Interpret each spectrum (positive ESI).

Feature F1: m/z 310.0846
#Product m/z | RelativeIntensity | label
120.0113 | 3 | 
140.0706 | 28 | C7H10NO2+
141.0005 | 6 | C6H5O2S+
143.0274 | 10 | C5H7N2OS+
150.0550 | 87 | C8H8NO2+
171.0222 | 45 | C6H7N2O2S+
184.0426 | 5 | C8H10NO2S+
292.9781 | 2 | 
310.0851 | 100 | C13H16N3O4S+ precursor
Interpretation: Likely formula C13H15N3O4S ([M+H]+, ion C13H16N3O4S+). Confidence 0.96. It comes off at 6.8 min.

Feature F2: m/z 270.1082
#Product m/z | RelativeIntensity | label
125.0709 | 15 | C6H9N2O+
153.0658 | 15 | C7H9N2O2+
193.0968 | 2 | 
195.0765 | 100 | C9H11N2O3+
206.0924 | 7 | C10H12N3O2+
224.1030 | 3 | 
252.0978 | 38 | C11H14N3O4+
252.1412 | 5 | 
270.1102 | 23 | C11H16N3O5+ precursor
Interpretation: Likely formula C11H15N3O5 ([M+H]+, ion C11H16N3O5+). Class: Carboxylic acids and derivatives. Confidence 0.99. It comes off at 6.8 min.
Possible structures for C11H15N3O5 [M+H]+ (probability): 16% O=C(O)CNC(=O)CC1NC(=O)C2CCCN2C1=O (in silico); 84% none of these

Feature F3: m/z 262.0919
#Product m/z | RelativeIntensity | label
100.0393 | 24 | C4H6NO2+
101.0233 | 19 | C4H5O3+
127.0390 | 24 | C6H7O3+
144.0656 | 33 | C6H10NO3+
162.0760 | 62 | C6H12NO4+
184.0605 | 62 | C8H10NO4+
202.0709 | 23 | C8H12NO5+
226.0709 | 31 | C10H12NO5+
244.0815 | 95 | C10H14NO6+
262.0920 | 100 | C10H16NO7+ precursor
Interpretation: Ion formula C10H16NO7+; adduct and structure open. Confidence 1.00. It comes off at 6.8 min.

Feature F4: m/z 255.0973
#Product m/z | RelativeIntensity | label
84.0444 | 93 | C4H6NO+
101.0710 | 24 | C4H9N2O+
109.0284 | 29 | C6H5O2+
126.0550 | 100 | C6H8NO2+
127.0390 | 21 | C6H7O3+
130.0499 | 36 | C5H8NO3+
144.0655 | 29 | C6H10NO3+
164.0706 | 25 | C9H10NO2+
210.0761 | 27 | C10H12NO4+
255.0976 | 30 | C11H15N2O5+ precursor
Interpretation: Ion formula C11H15N2O5+; adduct and structure open. Class: Carboxylic acids and derivatives. Confidence 1.00. It comes off at 6.8 min.

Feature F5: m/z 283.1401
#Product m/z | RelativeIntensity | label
95.0604 | 15 | C5H7N2+
110.0713 | 70 | C5H8N3+
127.0867 | 9 | C6H11N2O+
156.0768 | 100 | C6H10N3O2+
169.0357 | 6 | C5H5N4O3+
221.1395 | 32 | C11H17N4O+
256.9961 | 7 | 
265.1295 | 61 | C12H17N4O3+
272.9917 | 28 | 
283.1402 | 76 | C12H19N4O4+ precursor
Interpretation: Likely formula C12H18N4O4 ([M+H]+, ion C12H19N4O4+). Class: Carboxylic acids and derivatives. Confidence 0.94. It comes off at 6.8 min.

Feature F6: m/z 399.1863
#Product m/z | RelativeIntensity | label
70.0652 | 27 | C4H8N+
86.0601 | 7 | C4H8NO+
127.0866 | 3 | 
132.0657 | 7 | C5H10NO3+
155.0814 | 9 | C7H11N2O2+
171.0765 | 30 | C7H11N2O3+
229.1182 | 100 | C10H17N2O4+
268.1295 | 10 | C12H18N3O4+
286.1397 | 13 | C12H20N3O5+
399.1861 | 26 | C17H27N4O7+ precursor
Interpretation: Likely formula C17H26N4O7 ([M+H]+, ion C17H27N4O7+). Confidence 1.00. It comes off at 6.8 min.

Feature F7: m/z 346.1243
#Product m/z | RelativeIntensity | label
74.0601 | 29 | C3H8NO+
84.0443 | 14 | C4H6NO+
102.0549 | 49 | C4H8NO2+
120.0655 | 100 | C4H10NO3+
181.0604 | 14 | C8H9N2O3+
199.0711 | 14 | C8H11N2O4+
214.0824 | 7 | C8H12N3O4+
217.0818 | 36 | C8H13N2O5+
227.0657 | 15 | C9H11N2O5+
328.1137 | 70 | C13H18N3O7+
Interpretation: Ion formula C13H20N3O8+; adduct and structure open. Confidence 1.00. It comes off at 6.7 min.

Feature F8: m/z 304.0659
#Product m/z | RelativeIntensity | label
84.0445 | 17 | C4H6NO+
128.0709 | 13 | C6H10NO2+
165.0908 | 12 | 
174.0392 | 11 | C6H8NO5+
183.1019 | 11 | 
187.1079 | 13 | 
194.0446 | 19 | C9H8NO4+
212.0552 | 100 | C9H10NO5+
240.0499 | 51 | C10H10NO6+
258.0607 | 34 | C10H12NO7+
Interpretation: Ion formula C11H14NO9+; adduct and structure open. Class: Carboxylic acids and derivatives. Confidence 1.00. It comes off at 6.8 min.

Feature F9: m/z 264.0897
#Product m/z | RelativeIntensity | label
97.0285 | 19 | C5H5O2+
122.0271 | 46 | C3H8NO2S+
143.0340 | 56 | C6H7O4+
202.0532 | 32 | C8H12NO3S+
203.0373 | 34 | C8H11O4S+
218.0843 | 88 | C9H16NO3S+
228.0686 | 27 | C10H14NO3S+
246.0793 | 24 | C10H16NO4S+
247.0633 | 47 | C10H15O5S+
264.0898 | 100 | C10H18NO5S+ precursor
Interpretation: Likely formula C10H17NO5S ([M+H]+, ion C10H18NO5S+). Class: Carboxylic acids and derivatives. Confidence 0.81. It comes off at 6.8 min.

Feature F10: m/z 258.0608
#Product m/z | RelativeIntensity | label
56.0497 | 16 | C3H6N+
84.0443 | 8 | C4H6NO+
85.0285 | 13 | C4H5O2+
166.0499 | 34 | C8H8NO3+
174.0400 | 12 | C6H8NO5+
184.0603 | 14 | C8H10NO4+
194.0448 | 38 | C9H8NO4+
212.0553 | 100 | C9H10NO5+
222.0394 | 6 | C10H8NO5+
241.0896 | 6 | 
Interpretation: Ion formula C10H12NO7+; adduct and structure open. Class: Carboxylic acids and derivatives. Confidence 1.00. It comes off at 6.8 min.

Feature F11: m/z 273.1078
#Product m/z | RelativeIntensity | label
84.0444 | 65 | C4H6NO+
84.0807 | 17 | C5H10N+
109.0284 | 20 | C6H5O2+
126.0549 | 69 | C6H8NO2+
130.0499 | 46 | C5H8NO3+
144.0655 | 41 | C6H10NO3+
192.0660 | 16 | C10H10NO3+
210.0759 | 41 | C10H12NO4+
238.0708 | 24 | C11H12NO5+
255.0974 | 100 | C11H15N2O5+
Interpretation: Likely formula C11H16N2O6 ([M+H]+, ion C11H17N2O6+). Class: Carboxylic acids and derivatives. Confidence 0.85. It comes off at 6.8 min.

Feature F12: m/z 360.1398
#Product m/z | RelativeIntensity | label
84.0443 | 14 | C4H6NO+
84.0808 | 23 | C5H10N+
102.0550 | 44 | C4H8NO2+
130.0500 | 24 | C5H8NO3+
140.0706 | 24 | C7H10NO2+
148.0604 | 100 | C5H10NO4+
185.0920 | 30 | C8H13N2O3+
213.0867 | 18 | C9H13N2O4+
279.1057 | 24 | 
342.1374 | 20 | 
Interpretation: Likely formula C14H21N3O8 ([M+H]+, ion C14H22N3O8+). Confidence 0.93. It comes off at 6.9 min.
Possible structures (probability): 16% CC(O)C(NC(=O)C1CCC(=O)N1)C(=O)NC(CCC(=O)O)C(=O)O as [M+H]+ (in silico); 6% Glu-Thr-Glu, CC(O)C(NC(=O)C(N)CCC(=O)O)C(=O)NC(CCC(=O)O)C(=O)O as [M+H-H2O]+; 78% none of these

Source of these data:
Organism or sample type: Homo sapiens
Preparation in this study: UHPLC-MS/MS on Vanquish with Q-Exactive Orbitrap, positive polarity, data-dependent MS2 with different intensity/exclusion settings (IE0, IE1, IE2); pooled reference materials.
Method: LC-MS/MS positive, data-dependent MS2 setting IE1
Material: meconium
Study: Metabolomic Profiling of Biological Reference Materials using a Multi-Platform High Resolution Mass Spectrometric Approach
